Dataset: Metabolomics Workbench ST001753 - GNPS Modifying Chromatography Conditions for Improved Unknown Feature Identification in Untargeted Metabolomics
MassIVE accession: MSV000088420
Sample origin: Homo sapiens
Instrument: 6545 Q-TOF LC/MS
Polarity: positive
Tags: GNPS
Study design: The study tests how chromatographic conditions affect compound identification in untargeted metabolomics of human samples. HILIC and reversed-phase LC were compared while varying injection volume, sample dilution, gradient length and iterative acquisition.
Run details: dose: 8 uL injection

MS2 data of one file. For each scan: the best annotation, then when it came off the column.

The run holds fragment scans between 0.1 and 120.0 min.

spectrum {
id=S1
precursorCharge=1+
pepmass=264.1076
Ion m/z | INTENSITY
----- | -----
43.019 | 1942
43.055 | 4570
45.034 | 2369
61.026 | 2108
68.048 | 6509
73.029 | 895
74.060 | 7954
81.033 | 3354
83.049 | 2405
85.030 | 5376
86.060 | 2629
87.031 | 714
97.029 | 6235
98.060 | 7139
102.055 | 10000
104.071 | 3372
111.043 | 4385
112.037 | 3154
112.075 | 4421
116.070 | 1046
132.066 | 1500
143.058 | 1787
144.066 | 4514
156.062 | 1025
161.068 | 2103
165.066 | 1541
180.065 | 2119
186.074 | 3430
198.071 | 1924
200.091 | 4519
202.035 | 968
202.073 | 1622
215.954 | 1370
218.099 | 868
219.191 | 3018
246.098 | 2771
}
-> Best ion formula, uncertain: C10H18NO7+. Estimated probability 0.88. Observed at 35.48 min.
Peak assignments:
  43.019 C2H3O+
  43.055 C3H7+
  45.034 C2H5O+
  74.060 C3H8NO+
  81.033 C5H5O+
  83.049 C5H7O+
  86.060 C4H8NO+
  97.029 C5H5O2+
  98.060 C5H8NO+
  102.055 C4H8NO2+
  104.071 C4H10NO2+
  112.075 C6H10NO+
  116.070 C5H10NO2+
  132.066 C5H10NO3+
  144.066 C6H10NO3+
  180.065 C9H10NO3+
  200.091 C9H14NO4+
  202.035 C7H8NO6+
  246.098 C10H16NO6+

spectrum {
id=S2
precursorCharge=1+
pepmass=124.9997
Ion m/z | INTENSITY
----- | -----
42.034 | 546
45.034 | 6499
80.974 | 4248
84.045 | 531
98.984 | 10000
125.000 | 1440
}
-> Ion formula C2H6O4P+; adduct and structure open. Possibly formed in the source. Estimated probability 0.99. Observed at 35.26 min.
Peak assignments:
  45.034 C2H5O+
  80.974 H2O3P+
  98.984 H4O4P+
  125.000 precursor

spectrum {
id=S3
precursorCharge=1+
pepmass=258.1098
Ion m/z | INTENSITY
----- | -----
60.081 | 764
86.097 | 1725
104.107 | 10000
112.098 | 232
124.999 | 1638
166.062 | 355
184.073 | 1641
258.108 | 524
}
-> Level 2: Glycero-3-phosphocholine | C8H21NO6P | [M]+ | C[N+](C)(C)CCOP(=O)(O)OCC(O)CO. Class: Lipids and lipid-like molecules > Glycerophospholipids. Observed at 36.08 min.
Peak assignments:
  60.081 C3H10N+
  86.097 C5H12N+
  104.107 C5H14NO+
  124.999 C2H6O4P+
  184.073 C5H15NO4P+
  258.108 precursor

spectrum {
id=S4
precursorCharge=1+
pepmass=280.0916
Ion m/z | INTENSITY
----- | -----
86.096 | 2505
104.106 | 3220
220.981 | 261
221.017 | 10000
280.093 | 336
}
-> Best structure, with high confidence: Glycero-3-phosphocholine, C[N+](C)(C)CCOP(=O)([O-])OCC(O)CO (C8H20NO6P, [M+Na]+). Likely class: Glycerophospholipids. Estimated probability 0.98. Observed at 34.58 min.
Peak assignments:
  86.096 C5H12N+
  104.106 C5H14NO+ choline
  221.017 C5H11NaO6P+
  280.093 precursor
Ranked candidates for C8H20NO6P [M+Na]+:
  Glycero-3-phosphocholine, C[N+](C)(C)CCOP(=O)([O-])OCC(O)CO: 98%
  none of these: 2%

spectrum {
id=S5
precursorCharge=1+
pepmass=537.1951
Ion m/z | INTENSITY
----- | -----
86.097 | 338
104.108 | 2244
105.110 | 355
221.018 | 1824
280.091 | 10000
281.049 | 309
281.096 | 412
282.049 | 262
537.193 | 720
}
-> Ion formula C16H40N2NaO12P2+; adduct and structure open. Likely class: Glycerophospholipids. Estimated probability 0.97. Observed at 34.76 min.
Peak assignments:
  104.108 C5H14NO+
  280.091 C8H20NNaO6P+
  537.193 precursor

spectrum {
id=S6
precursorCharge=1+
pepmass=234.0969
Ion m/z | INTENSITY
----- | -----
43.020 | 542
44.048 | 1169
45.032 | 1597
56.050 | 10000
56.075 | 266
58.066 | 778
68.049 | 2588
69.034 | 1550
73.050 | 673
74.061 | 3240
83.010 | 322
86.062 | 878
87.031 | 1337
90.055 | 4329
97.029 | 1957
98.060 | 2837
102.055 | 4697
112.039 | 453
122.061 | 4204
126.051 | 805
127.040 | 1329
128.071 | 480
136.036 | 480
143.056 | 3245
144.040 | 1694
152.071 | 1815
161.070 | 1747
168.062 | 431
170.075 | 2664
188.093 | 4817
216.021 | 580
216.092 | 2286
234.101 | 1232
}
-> Ion formula C9H16NO6+; adduct and structure open. Likely class: Carboxylic acids and derivatives. Estimated probability 0.99. Observed at 36.25 min.
Peak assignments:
  56.050 C3H6N+
  68.049 C4H6N+
  69.034 C4H5O+
  74.061 C3H8NO+
  90.055 C3H8NO2+
  97.029 C5H5O2+
  98.060 C5H8NO+
  102.055 C4H8NO2+
  112.039 C5H6NO2+
  122.061 C7H8NO+
  127.040 C6H7O3+
  128.071 C6H10NO2+
  152.071 C8H10NO2+

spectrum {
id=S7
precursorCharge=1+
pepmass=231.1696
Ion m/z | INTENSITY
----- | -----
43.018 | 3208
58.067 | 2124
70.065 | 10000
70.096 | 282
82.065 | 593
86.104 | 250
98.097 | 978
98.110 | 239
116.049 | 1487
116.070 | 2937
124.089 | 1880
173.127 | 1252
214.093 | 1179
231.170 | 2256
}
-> Ion formula C11H23N2O3+; adduct and structure open. Estimated probability 0.98. Observed at 34.48 min.
Peak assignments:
  43.018 C2H3O+
  70.065 C4H8N+
  82.065 C5H8N+
  98.097 C6H12N+
  116.049 C8H6N+
  116.070 C5H10NO2+
  231.170 precursor

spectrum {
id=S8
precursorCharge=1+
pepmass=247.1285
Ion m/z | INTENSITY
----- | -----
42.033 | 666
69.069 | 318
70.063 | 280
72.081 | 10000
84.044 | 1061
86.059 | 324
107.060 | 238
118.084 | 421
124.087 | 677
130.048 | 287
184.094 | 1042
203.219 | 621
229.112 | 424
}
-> C10H19N2O5+; most likely C10H18N2O5 as [M+H]+. No structure assigned. Likely class: Carboxylic acids and derivatives. Estimated probability 0.93. Observed at 36.29 min.
Peak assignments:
  42.033 C2H4N+
  72.081 C4H10N+
  84.044 C4H6NO+
Ranked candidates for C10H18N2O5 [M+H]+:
  gamma-glutamylvaline, CC(C)C(NC(=O)CCC(N)C(=O)O)C(=O)O: 59%
  2-amino-5-[[(1S)-1-carboxybutyl]amino]-5-oxopentanoic acid, CCCC(NC(=O)CCC(N)C(=O)O)C(=O)O: 4%
  none of these: 37%

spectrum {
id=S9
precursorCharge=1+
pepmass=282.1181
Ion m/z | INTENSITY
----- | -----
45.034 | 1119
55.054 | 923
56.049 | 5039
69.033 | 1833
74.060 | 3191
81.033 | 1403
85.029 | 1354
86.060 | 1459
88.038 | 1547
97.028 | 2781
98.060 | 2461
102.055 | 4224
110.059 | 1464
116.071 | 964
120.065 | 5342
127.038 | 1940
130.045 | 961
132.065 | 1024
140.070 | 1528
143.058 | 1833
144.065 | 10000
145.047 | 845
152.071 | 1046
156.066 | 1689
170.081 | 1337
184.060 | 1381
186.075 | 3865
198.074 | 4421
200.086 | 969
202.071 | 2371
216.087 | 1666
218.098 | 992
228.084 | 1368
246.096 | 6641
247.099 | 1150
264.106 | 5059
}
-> C10H20NO8+; most likely C10H19NO8 as [M+H]+. No structure assigned. Estimated probability 0.97. Observed at 36.03 min.
Peak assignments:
  45.034 C2H5O+
  55.054 C4H7+
  56.049 C3H6N+
  69.033 C4H5O+
  74.060 C3H8NO+
  81.033 C5H5O+
  85.029 C4H5O2+
  86.060 C4H8NO+
  88.038 C3H6NO2+
  97.028 C5H5O2+
  98.060 C5H8NO+
  102.055 C4H8NO2+
  110.059 C6H8NO+
  116.071 C5H10NO2+
  120.065 C4H10NO3+
  127.038 C6H7O3+
  132.065 C5H10NO3+
  140.070 C7H10NO2+
  144.065 C6H10NO3+
  152.071 C8H10NO2+
  156.066 C7H10NO3+
  170.081 C8H12NO3+
  184.060 C8H10NO4+
  186.075 C8H12NO4+
  202.071 C8H12NO5+
  216.087 C9H14NO5+
  246.096 C10H16NO6+
  264.106 C10H18NO7+
Ranked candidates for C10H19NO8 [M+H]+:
  CC(O)C(NCC1(O)OCC(O)C(O)C1O)C(=O)O: 9%
  CC(O)C(NCC(=O)C(O)C(O)C(O)CO)C(=O)O: 6%
  CC(O)C(NC(C=O)C(O)C(O)C(O)CO)C(=O)O (in silico): 6%
  N-(1-Deoxy-1-fructosyl)threonine, CC(O)C(NCC1(O)OC(CO)C(O)C1O)C(=O)O: 4%
  none of these: 75%

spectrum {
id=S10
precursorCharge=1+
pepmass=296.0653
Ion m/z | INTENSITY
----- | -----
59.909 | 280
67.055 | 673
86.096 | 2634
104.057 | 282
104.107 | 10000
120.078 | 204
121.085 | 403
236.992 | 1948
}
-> Best structure, with high confidence: Glycero-3-phosphocholine, C[N+](C)(C)CCOP(=O)([O-])OCC(O)CO (C8H20NO6P, [M+K]+). Likely class: Glycerophospholipids. Estimated probability 0.94. Observed at 34.69 min.
Peak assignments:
  67.055 C5H7+
  86.096 C5H12N+
  104.107 C5H14NO+ choline
  121.085 C5H13O3+
  236.992 C5H11KO6P+
Ranked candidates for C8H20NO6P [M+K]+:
  Glycero-3-phosphocholine, C[N+](C)(C)CCOP(=O)([O-])OCC(O)CO: 94%
  none of these: 6%

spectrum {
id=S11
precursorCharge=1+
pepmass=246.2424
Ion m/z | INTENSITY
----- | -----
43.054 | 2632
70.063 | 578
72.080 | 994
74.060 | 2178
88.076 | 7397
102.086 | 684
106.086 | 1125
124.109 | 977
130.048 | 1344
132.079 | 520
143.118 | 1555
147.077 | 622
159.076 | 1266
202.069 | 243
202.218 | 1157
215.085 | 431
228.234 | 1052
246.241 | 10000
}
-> Ion formula C14H32NO2+; adduct and structure open. Estimated probability 0.99. Observed at 34.33 min.
Peak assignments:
  43.054 C3H7+
  72.080 C4H10N+
  74.060 C3H8NO+
  88.076 C4H10NO+
  106.086 C4H12NO2+
  246.241 precursor
Ranked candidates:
  Myristic acid, CCCCCCCCCCCCCC(=O)O as [M+NH4]+: 30%
  2-[decyl(2-hydroxyethyl)amino]ethanol, CCCCCCCCCCN(CCO)CCO as [M+H]+: 30%
  none of these: 40%

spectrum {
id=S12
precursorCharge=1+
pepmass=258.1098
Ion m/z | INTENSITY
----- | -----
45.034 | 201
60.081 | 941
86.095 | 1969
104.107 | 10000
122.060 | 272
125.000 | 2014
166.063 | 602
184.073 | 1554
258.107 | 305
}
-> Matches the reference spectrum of Glycero-3-phosphocholine. Formula C8H20NO6P, ion [M+H]+, structure C[N+](C)(C)CCOP(=O)([O-])OCC(O)CO. (Glycerophospholipids). Observed at 34.44 min.
Peak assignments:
  45.034 C2H5O+
  60.081 C3H10N+
  86.095 C5H12N+
  104.107 C5H14NO+
  125.000 C2H6O4P+
  166.063 C5H13NO3P+
  184.073 C5H15NO4P+
  258.107 precursor
